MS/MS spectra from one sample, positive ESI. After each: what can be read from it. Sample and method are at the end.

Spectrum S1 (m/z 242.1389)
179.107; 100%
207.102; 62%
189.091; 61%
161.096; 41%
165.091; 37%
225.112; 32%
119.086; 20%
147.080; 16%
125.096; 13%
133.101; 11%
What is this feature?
Composition C12H20NO4+; not identified further. tR 5.5 min.
Annotated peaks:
  119.086 = C9H11+
  125.096 = C8H13O+
  133.101 = C10H13+
  147.080 = C10H11O+
  161.096 = C11H13O+
  165.091 = C10H13O2+
  179.107 = C11H15O2+
  189.091 = C12H13O2+
  207.102 = C12H15O3+
  225.112 = C12H17O4+

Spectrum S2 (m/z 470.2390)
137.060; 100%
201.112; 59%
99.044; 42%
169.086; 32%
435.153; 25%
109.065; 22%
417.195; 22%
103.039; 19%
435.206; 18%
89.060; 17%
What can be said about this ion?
Likely formula C23H32O9 ([M+NH4]+, ion C23H36NO9+). tR 6.3 min.
Annotated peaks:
  89.060 = C4H9O2+
  99.044 = C5H7O2+
  103.039 = C4H7O3+
  109.065 = C7H9O+
  137.060 = C8H9O2+
  169.086 = C9H13O3+
  201.112 = C10H17O4+

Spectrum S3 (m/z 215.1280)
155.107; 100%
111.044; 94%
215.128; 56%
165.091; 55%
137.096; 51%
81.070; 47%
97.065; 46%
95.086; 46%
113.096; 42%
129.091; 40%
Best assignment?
Composition C11H19O4+; not identified further. tR 5.9 min.
Annotated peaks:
  81.070 = C6H9+
  95.086 = C7H11+
  97.065 = C6H9O+
  111.044 = C6H7O2+
  113.096 = C7H13O+
  129.091 = C7H13O2+
  137.096 = C9H13O+
  155.107 = C9H15O2+
  165.091 = C10H13O2+
  215.128 = precursor

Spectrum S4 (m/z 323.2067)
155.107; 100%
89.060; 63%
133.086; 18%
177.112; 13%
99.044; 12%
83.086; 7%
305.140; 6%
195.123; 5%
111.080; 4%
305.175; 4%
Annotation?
Likely formula C15H30O7 ([M+H]+, ion C15H31O7+). tR 5.4 min.
Annotated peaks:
  83.086 = C6H11+
  89.060 = C4H9O2+
  99.044 = C5H7O2+
  111.080 = C7H11O+
  133.086 = C6H13O3+
  155.107 = C9H15O2+
  177.112 = C8H17O4+
  195.123 = C8H19O5+

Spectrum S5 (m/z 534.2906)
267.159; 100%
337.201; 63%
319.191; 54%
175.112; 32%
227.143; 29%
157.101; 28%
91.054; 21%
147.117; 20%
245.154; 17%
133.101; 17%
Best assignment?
Likely formula C25H40O11 ([M+NH4]+, ion C25H44NO11+). tR 6.1 min.
Annotated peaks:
  91.054 = C7H7+
  133.101 = C10H13+
  147.117 = C11H15+
  157.101 = C12H13+
  175.112 = C12H15O+
  227.143 = C16H19O+
  245.154 = C16H21O2+
  267.159 = C15H23O4+
  337.201 = C19H29O5+

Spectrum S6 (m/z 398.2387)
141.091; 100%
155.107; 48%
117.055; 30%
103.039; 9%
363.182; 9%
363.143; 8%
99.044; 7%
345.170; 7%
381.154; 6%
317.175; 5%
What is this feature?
Likely formula C17H32O9 ([M+NH4]+, ion C17H36NO9+). Likely class: Carboxylic acids and derivatives. tR 6.2 min.
Annotated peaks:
  99.044 = C5H7O2+
  103.039 = C4H7O3+
  117.055 = C5H9O3+
  141.091 = C8H13O2+
  155.107 = C9H15O2+

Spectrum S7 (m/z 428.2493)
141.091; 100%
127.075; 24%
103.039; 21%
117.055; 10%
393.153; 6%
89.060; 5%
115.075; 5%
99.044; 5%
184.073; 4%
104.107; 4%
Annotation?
Likely formula C18H34O10 ([M+NH4]+, ion C18H38NO10+). tR 5.5 min.
Annotated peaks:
  89.060 = C4H9O2+
  99.044 = C5H7O2+
  103.039 = C4H7O3+
  115.075 = C6H11O2+
  117.055 = C5H9O3+
  127.075 = C7H11O2+
  141.091 = C8H13O2+

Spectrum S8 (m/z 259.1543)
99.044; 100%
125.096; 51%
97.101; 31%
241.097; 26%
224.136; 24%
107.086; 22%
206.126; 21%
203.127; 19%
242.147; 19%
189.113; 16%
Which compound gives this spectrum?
Composition C13H23O5+; not identified further. tR 6.3 min.
Annotated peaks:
  97.101 = C7H13+
  99.044 = C5H7O2+
  107.086 = C8H11+
  125.096 = C8H13O+
  189.113 = C9H17O4+
  203.127 = C10H19O4+
Chance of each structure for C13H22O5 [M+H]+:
  O=C(O)CCCCCCCC(=O)OCC=CCO (in silico) (0.06)
  10-(oxiran-2-ylmethoxy)-10-oxodecanoic acid, O=C(O)CCCCCCCCC(=O)OCC1CO1 (0.05)
  something else (0.89)

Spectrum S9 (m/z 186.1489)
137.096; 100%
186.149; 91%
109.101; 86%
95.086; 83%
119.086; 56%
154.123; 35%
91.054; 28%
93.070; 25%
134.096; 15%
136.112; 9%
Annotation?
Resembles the [M+H]+ spectrum of gabapentin (NCC1(CC(=O)O)CCCCC1, m/z 172.1332); the precursor differs by +CH2. Likely C10H19NO2, observed as [M+H]+. The formula is firmer than the structure. tR 5.7 min.
Annotated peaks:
  91.054 = C7H7+
  93.070 = C7H9+
  95.086 = C7H11+
  109.101 = C8H13+
  119.086 = C9H11+
  136.112 = C9H14N+
  137.096 = C9H13O+
  154.123 = C9H16NO+
  186.149 = precursor

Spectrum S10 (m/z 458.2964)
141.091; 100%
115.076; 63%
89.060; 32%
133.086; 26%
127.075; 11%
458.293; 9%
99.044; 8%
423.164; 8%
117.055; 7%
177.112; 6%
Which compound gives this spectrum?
Ion formula probably C20H44NO10+. tR 5.5 min.
Annotated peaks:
  89.060 = C4H9O2+
  99.044 = C5H7O2+
  115.076 = C6H11O2+
  117.055 = C5H9O3+
  127.075 = C7H11O2+
  133.086 = C6H13O3+
  141.091 = C8H13O2+
  177.112 = C8H17O4+
  458.293 = precursor

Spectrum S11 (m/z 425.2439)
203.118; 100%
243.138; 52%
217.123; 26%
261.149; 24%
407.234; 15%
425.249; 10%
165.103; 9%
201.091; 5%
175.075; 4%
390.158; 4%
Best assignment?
Composition C25H33N2O4+; not identified further. tR 6.2 min.
Annotated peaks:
  165.103 = C9H13N2O+
  201.091 = C13H13O2+
  203.118 = C12H15N2O+
  217.123 = C14H17O2+
  243.138 = C16H19O2+
  261.149 = C16H21O3+
  407.234 = C25H31N2O3+

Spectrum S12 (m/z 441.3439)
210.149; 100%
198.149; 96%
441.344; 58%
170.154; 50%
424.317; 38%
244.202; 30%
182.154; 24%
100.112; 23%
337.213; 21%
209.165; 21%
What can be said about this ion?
Likely formula C23H44N4O4 ([M+H]+, ion C23H45N4O4+). tR 5.7 min.
Annotated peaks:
  100.112 = C6H14N+
  170.154 = C10H20NO+
  182.154 = C11H20NO+
  198.149 = C11H20NO2+
  209.165 = C12H21N2O+
  210.149 = C12H20NO2+
  244.202 = C12H26N3O2+
  424.317 = C23H42N3O4+
  441.344 = precursor

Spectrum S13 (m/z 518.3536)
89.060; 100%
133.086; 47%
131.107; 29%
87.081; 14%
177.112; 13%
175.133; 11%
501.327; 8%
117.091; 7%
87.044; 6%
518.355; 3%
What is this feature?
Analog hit: dodecaethylene glycol | OCCOCCOCCOCCOCCOCCOCCOCCOCCOCCOCCOCCO | [M+NH4]+ | delta -46.0055 | -CH2O2. That gives C23H48O11 ([M+NH4]+). Treat the relationship as a lead only. tR 5.7 min.
Annotated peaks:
  87.044 = C4H7O2+
  87.081 = C5H11O+
  89.060 = C4H9O2+
  117.091 = C6H13O2+
  131.107 = C7H15O2+
  133.086 = C6H13O3+
  175.133 = C9H19O3+
  177.112 = C8H17O4+
  501.327 = C23H49O11+
  518.355 = precursor

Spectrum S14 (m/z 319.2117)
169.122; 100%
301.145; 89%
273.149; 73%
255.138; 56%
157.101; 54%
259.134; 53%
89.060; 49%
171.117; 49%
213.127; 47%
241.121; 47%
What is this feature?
Likely formula C16H30O6 ([M+H]+, ion C16H31O6+). tR 6.3 min.
Annotated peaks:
  89.060 = C4H9O2+
  157.101 = C12H13+
  169.122 = C10H17O2+
  171.117 = C13H15+

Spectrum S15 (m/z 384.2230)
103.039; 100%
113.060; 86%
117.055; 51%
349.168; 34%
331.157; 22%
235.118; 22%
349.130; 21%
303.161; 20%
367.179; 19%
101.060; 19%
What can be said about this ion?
Likely formula C16H30O9 ([M+NH4]+, ion C16H34NO9+). tR 5.8 min.
Annotated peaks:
  101.060 = C5H9O2+
  103.039 = C4H7O3+
  113.060 = C6H9O2+
  117.055 = C5H9O3+
  235.118 = C10H19O6+

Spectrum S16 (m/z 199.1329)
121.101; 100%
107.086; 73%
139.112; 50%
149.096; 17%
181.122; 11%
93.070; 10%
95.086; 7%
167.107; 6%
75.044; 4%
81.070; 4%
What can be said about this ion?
Likely formula C11H18O3 ([M+H]+, ion C11H19O3+). tR 5.8 min.
Annotated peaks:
  75.044 = C3H7O2+
  93.070 = C7H9+
  95.086 = C7H11+
  107.086 = C8H11+
  121.101 = C9H13+
  139.112 = C9H15O+
  149.096 = C10H13O+
  167.107 = C10H15O2+
  181.122 = C11H17O2+

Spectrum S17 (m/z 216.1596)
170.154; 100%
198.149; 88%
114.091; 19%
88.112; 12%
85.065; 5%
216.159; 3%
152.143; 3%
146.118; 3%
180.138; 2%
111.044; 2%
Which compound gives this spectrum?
Likely formula C11H21NO3 ([M+H]+, ion C11H22NO3+). Likely class: Fatty Acyls. tR 5.5 min.
Annotated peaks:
  85.065 = C5H9O+
  88.112 = C5H14N+
  114.091 = C6H12NO+
  170.154 = C10H20NO+
  198.149 = C11H20NO2+
  216.159 = precursor
Chance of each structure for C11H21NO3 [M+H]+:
  6-oxo-6-(pentylamino)hexanoic acid, CCCCCNC(=O)CCCCC(=O)O (0.39)
  6-(3-methylbutylamino)-6-oxohexanoic acid, CC(C)CCNC(=O)CCCCC(=O)O (0.19)
  6-(2-methylbutylamino)-6-oxohexanoic acid, CCC(C)CNC(=O)CCCCC(=O)O (0.09)
  something else (0.33)

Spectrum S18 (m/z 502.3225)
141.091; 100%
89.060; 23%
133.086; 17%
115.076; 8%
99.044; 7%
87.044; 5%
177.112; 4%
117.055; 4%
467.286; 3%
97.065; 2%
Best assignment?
Likely formula C22H44O11 ([M+NH4]+, ion C22H48NO11+). tR 5.7 min.
Annotated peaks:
  87.044 = C4H7O2+
  89.060 = C4H9O2+
  99.044 = C5H7O2+
  115.076 = C6H11O2+
  133.086 = C6H13O3+
  141.091 = C8H13O2+
  177.112 = C8H17O4+

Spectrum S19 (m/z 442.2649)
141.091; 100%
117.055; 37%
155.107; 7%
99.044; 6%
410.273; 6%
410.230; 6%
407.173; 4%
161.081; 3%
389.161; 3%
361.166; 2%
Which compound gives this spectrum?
Likely formula C19H36O10 ([M+NH4]+, ion C19H40NO10+). tR 6.3 min.
Annotated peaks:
  99.044 = C5H7O2+
  117.055 = C5H9O3+
  141.091 = C8H13O2+
  155.107 = C9H15O2+

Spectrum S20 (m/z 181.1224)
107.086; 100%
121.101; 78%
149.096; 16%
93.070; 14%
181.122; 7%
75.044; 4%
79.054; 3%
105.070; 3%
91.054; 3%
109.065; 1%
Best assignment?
Composition C11H17O2+; not identified further. tR 5.8 min.
Annotated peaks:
  75.044 = C3H7O2+
  93.070 = C7H9+
  107.086 = C8H11+
  121.101 = C9H13+
  149.096 = C10H13O+
  181.122 = precursor

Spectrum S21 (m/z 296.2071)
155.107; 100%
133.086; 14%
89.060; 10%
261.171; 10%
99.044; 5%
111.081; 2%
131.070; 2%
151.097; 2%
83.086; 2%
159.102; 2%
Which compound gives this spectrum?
Likely formula C13H26O6 ([M+NH4]+, ion C13H30NO6+). tR 5.6 min.
Annotated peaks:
  89.060 = C4H9O2+
  99.044 = C5H7O2+
  133.086 = C6H13O3+
  155.107 = C9H15O2+
  261.171 = C13H25O5+

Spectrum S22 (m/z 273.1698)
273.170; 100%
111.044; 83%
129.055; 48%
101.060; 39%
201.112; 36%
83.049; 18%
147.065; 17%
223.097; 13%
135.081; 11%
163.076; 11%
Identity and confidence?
Composition C14H25O5+; not identified further. tR 5.8 min.
Annotated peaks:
  83.049 = C5H7O+
  101.060 = C5H9O2+
  111.044 = C6H7O2+
  129.055 = C6H9O3+
  135.081 = C9H11O+
  147.065 = C6H11O4+
  201.112 = C10H17O4+
  273.170 = precursor

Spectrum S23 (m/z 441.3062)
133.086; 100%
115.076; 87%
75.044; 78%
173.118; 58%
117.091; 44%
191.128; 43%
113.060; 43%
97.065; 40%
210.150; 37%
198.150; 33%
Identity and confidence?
Likely formula C21H44O9 ([M+H]+, ion C21H45O9+). tR 5.7 min.
Annotated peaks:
  75.044 = C3H7O2+
  97.065 = C6H9O+
  113.060 = C6H9O2+
  115.076 = C6H11O2+
  117.091 = C6H13O2+
  133.086 = C6H13O3+
  173.118 = C9H17O3+
  191.128 = C9H19O4+

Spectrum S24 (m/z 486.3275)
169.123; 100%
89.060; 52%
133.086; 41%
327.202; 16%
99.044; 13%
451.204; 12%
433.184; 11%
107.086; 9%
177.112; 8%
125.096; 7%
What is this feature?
Likely formula C22H44O10 ([M+NH4]+, ion C22H48NO10+). Likely class: Fatty Acyls. tR 6.3 min.
Annotated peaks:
  89.060 = C4H9O2+
  99.044 = C5H7O2+
  107.086 = C8H11+
  125.096 = C8H13O+
  133.086 = C6H13O3+
  169.123 = C10H17O2+
  177.112 = C8H17O4+
  327.202 = C14H31O8+

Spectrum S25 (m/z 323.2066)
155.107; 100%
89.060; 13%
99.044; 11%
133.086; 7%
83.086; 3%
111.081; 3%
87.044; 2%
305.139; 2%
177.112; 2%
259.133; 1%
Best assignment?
Likely formula C15H30O7 ([M+H]+, ion C15H31O7+). tR 5.8 min.
Annotated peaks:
  89.060 = C4H9O2+
  99.044 = C5H7O2+
  133.086 = C6H13O3+
  155.107 = C9H15O2+

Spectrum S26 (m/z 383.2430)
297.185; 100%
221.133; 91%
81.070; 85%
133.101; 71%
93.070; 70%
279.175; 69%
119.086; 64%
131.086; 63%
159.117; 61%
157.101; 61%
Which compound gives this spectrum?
Likely formula C21H34O6 ([M+H]+, ion C21H35O6+). tR 6.4 min.
Annotated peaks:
  81.070 = C6H9+
  93.070 = C7H9+
  119.086 = C9H11+
  131.086 = C10H11+
  133.101 = C10H13+
  157.101 = C12H13+
  159.117 = C12H15+
  279.175 = C20H23O+
  297.185 = C20H25O2+
Chance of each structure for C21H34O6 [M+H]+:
  COC(=O)CCCC=CCC1C(O)CC(O)C1C=CC(O)CCCC(C)=O (0.10)
  something else (0.90)

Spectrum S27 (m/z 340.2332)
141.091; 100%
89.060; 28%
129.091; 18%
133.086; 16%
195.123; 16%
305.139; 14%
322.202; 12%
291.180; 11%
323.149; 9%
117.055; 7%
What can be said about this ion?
Likely formula C15H30O7 ([M+NH4]+, ion C15H34NO7+). tR 6.1 min.
Annotated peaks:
  89.060 = C4H9O2+
  117.055 = C5H9O3+
  129.091 = C7H13O2+
  133.086 = C6H13O3+
  141.091 = C8H13O2+
  195.123 = C8H19O5+
  291.180 = C14H27O6+

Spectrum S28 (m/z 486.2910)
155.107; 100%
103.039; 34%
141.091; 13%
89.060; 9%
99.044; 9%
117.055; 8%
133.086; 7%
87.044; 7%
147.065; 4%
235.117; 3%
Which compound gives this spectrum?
Likely formula C21H40O11 ([M+NH4]+, ion C21H44NO11+). Likely class: Carboxylic acids and derivatives. tR 6.0 min.
Annotated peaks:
  87.044 = C4H7O2+
  89.060 = C4H9O2+
  99.044 = C5H7O2+
  103.039 = C4H7O3+
  117.055 = C5H9O3+
  133.086 = C6H13O3+
  141.091 = C8H13O2+
  155.107 = C9H15O2+

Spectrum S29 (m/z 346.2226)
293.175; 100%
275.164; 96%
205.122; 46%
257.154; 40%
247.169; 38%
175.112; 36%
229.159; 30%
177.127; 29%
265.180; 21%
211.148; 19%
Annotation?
Likely formula C17H28O6 ([M+NH4]+, ion C17H32NO6+). tR 6.1 min.
Annotated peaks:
  175.112 = C12H15O+
  177.127 = C12H17O+
  211.148 = C16H19+
  229.159 = C16H21O+
  247.169 = C16H23O2+
  257.154 = C17H21O2+
  265.180 = C16H25O3+
  275.164 = C17H23O3+
  293.175 = C17H25O4+

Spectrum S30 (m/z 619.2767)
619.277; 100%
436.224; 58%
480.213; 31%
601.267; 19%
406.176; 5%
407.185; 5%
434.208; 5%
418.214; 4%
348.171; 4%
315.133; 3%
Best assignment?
Likely formula C33H38N4O8 ([M+H]+, ion C33H39N4O8+). Likely class: Tetrapyrroles and derivatives. tR 6.1 min.
Annotated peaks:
  315.133 = C17H19N2O4+
  348.171 = C21H22N3O2+
  406.176 = C23H24N3O4+
  407.185 = C25H27O5+
  418.214 = C25H28N3O3+
  434.208 = C25H28N3O4+
  436.224 = C25H30N3O4+
  480.213 = C26H30N3O6+
  601.267 = C33H37N4O7+
  619.277 = precursor

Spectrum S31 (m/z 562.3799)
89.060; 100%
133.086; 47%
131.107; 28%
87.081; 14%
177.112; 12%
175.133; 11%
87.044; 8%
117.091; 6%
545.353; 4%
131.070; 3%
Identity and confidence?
Likely formula C25H52O12 ([M+NH4]+, ion C25H56NO12+). Likely class: Organooxygen compounds. tR 5.9 min.
Annotated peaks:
  87.044 = C4H7O2+
  87.081 = C5H11O+
  89.060 = C4H9O2+
  117.091 = C6H13O2+
  131.107 = C7H15O2+
  133.086 = C6H13O3+
  175.133 = C9H19O3+
  177.112 = C8H17O4+
  545.353 = C25H53O12+
Chance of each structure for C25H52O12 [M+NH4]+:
  CCCOCCOCCOCCOCCOCCOCCOCCOCCOCCOCCOCCO (0.43)
  CC(C)OCCOCCOCCOCCOCCOCCOCCOCCOCCOCCOCCO (0.24)
  something else (0.33)

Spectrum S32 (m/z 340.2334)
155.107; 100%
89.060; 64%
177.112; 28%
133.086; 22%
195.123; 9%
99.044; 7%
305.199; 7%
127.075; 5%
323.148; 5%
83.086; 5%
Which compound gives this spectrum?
Likely formula C15H30O7 ([M+NH4]+, ion C15H34NO7+). tR 5.4 min.
Annotated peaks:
  83.086 = C6H11+
  89.060 = C4H9O2+
  99.044 = C5H7O2+
  127.075 = C7H11O2+
  133.086 = C6H13O3+
  155.107 = C9H15O2+
  177.112 = C8H17O4+
  195.123 = C8H19O5+

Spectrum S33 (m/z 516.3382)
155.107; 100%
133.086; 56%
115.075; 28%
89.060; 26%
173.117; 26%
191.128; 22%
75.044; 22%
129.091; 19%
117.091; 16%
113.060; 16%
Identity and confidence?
Likely formula C23H46O11 ([M+NH4]+, ion C23H50NO11+). tR 6.4 min.
Annotated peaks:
  75.044 = C3H7O2+
  89.060 = C4H9O2+
  113.060 = C6H9O2+
  115.075 = C6H11O2+
  117.091 = C6H13O2+
  129.091 = C7H13O2+
  133.086 = C6H13O3+
  155.107 = C9H15O2+
  173.117 = C9H17O3+
  191.128 = C9H19O4+

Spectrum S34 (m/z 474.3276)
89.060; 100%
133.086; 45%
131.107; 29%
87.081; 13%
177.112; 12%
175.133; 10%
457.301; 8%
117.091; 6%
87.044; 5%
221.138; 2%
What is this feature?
Level 3: related to the [M+NH4]+ ion of undecaethylene glycol, OCCOCCOCCOCCOCCOCCOCCOCCOCCOCCOCCO, with -CH2O2 (-46.0055 Da). That gives C21H44O10 ([M+NH4]+). The link is tentative. tR 5.6 min.
Annotated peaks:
  87.044 = C4H7O2+
  87.081 = C5H11O+
  89.060 = C4H9O2+
  131.107 = C7H15O2+
  133.086 = C6H13O3+
  175.133 = C9H19O3+
  177.112 = C8H17O4+
  221.138 = C10H21O5+
  457.301 = C21H45O10+

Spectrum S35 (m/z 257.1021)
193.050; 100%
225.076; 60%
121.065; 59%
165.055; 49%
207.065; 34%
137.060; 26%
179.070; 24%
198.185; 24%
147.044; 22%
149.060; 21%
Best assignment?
Likely formula C12H16O6 ([M+H]+, ion C12H17O6+). tR 5.5 min.
Annotated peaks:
  121.065 = C8H9O+
  137.060 = C8H9O2+
  147.044 = C9H7O2+
  149.060 = C9H9O2+
  165.055 = C9H9O3+
  179.070 = C10H11O3+
  193.050 = C10H9O4+
  207.065 = C11H11O4+
  225.076 = C11H13O5+

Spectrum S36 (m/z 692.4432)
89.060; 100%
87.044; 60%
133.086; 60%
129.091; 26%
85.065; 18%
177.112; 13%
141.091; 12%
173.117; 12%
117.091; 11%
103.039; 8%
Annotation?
Likely formula C31H62O15 ([M+NH4]+, ion C31H66NO15+). tR 5.9 min.
Annotated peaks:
  85.065 = C5H9O+
  87.044 = C4H7O2+
  89.060 = C4H9O2+
  103.039 = C4H7O3+
  117.091 = C6H13O2+
  129.091 = C7H13O2+
  133.086 = C6H13O3+
  141.091 = C8H13O2+
  173.117 = C9H17O3+
  177.112 = C8H17O4+
Chance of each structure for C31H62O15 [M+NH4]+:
  C=CCOCCOCCOCCOCCOCCOCCOCCOCCOCCOCCOCCOCCOCCOCCO (0.26)
  CC(C)(C)OC(=O)CCOCCOCCOCCOCCOCCOCCOCCOCCOCCOCCOCCOCCO (0.20)
  COC(=O)CCOCCOCCOCCOCCOCCOCCOCCOCCOCCOCCOCCOCCOC(C)C (0.05)
  something else (0.49)

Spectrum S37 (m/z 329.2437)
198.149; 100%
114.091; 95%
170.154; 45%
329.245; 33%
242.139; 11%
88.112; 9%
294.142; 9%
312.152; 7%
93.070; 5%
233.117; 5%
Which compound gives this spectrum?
Likely formula C17H32N2O4 ([M+H]+, ion C17H33N2O4+). Likely class: Fatty Acyls. tR 6.0 min.
Annotated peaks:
  88.112 = C5H14N+
  93.070 = C7H9+
  114.091 = C6H12NO+
  170.154 = C10H20NO+
  198.149 = C11H20NO2+
  242.139 = C12H20NO4+
  329.245 = precursor
Chance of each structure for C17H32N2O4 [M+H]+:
  CCCCCNC(=O)CCCCC(=O)NCCCCCC(=O)O (in silico) (0.21)
  something else (0.79)

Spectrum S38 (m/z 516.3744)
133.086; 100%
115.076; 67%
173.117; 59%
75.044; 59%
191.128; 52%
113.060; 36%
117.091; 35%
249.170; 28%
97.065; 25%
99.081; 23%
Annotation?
Likely formula C24H50O10 ([M+NH4]+, ion C24H54NO10+). tR 6.4 min.
Annotated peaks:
  75.044 = C3H7O2+
  97.065 = C6H9O+
  99.081 = C6H11O+
  113.060 = C6H9O2+
  115.076 = C6H11O2+
  117.091 = C6H13O2+
  133.086 = C6H13O3+
  173.117 = C9H17O3+
  191.128 = C9H19O4+
  249.170 = C12H25O5+

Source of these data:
Source given for the study: Ocean Environmental Samples
MS platform: Q Exactive
Method: Q Exactive
Data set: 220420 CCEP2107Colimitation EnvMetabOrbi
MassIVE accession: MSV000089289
